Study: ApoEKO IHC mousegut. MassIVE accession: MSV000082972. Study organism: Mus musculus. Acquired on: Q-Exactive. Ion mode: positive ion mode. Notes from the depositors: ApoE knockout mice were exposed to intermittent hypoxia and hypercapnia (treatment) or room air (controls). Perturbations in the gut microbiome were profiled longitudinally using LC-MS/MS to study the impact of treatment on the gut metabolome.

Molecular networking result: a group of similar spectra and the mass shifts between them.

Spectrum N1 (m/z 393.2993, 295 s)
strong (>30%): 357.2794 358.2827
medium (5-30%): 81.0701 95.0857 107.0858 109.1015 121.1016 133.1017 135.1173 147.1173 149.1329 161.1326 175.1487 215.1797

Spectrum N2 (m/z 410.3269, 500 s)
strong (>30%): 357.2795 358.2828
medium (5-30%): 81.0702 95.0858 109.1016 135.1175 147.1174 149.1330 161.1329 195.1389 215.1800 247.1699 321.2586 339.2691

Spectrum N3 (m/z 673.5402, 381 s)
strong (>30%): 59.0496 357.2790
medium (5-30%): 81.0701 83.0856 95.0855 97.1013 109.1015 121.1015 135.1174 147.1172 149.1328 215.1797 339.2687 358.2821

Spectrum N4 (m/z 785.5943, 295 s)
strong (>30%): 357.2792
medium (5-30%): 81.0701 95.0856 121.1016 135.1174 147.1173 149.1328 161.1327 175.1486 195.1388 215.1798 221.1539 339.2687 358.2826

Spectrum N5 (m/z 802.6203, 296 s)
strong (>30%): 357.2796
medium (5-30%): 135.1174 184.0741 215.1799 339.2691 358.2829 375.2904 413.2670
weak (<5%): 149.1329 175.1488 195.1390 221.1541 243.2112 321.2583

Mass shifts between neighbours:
N1 to N2: +17.0276, +H3N
N1 to N3: +280.2409, +C18H32O2
N3 to N4: +112.0541, +C6H8O2
N4 to N5: +17.0260, +H3N

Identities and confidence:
N1: Fragment formulas: 357.2794 C24H37O2+, 135.1173 C10H15+, 95.0857 C7H11+, 81.0701 C6H9+. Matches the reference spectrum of ChenoDeoxyCholic acid. Formula C24H40O4, ion [M+H]+, structure CC(CCC(=O)O)C1CCC2C3C(O)CC4CC(O)CCC4(C)C3CCC12C. Could also be CC(CCC(=O)O)C1CCC2C3CCC4C(O)C(O)CCC4(C)C3CCC12C.
N2: Putatively Deoxycholic acid (C24H40O4, [M+NH4]+): CC(CCC(=O)O)C1CCC2C3CCC4CC(O)CCC4(C)C3CC(O)C12C The spectrum does not separate it from ChenoDeoxyCholic acid (CC(CCC(=O)O)C1CCC2C3C(O)CC4CC(O)CCC4(C)C3CCC12C).
N3: Ion formula probably C42H73O6+.
N4: Composition C48H81O8+; not identified further. Likely class: Steroids and steroid derivatives.
N5: Composition C48H84NO8+; not identified further. This ion alone may not settle the call. Estimated probability 0.98.
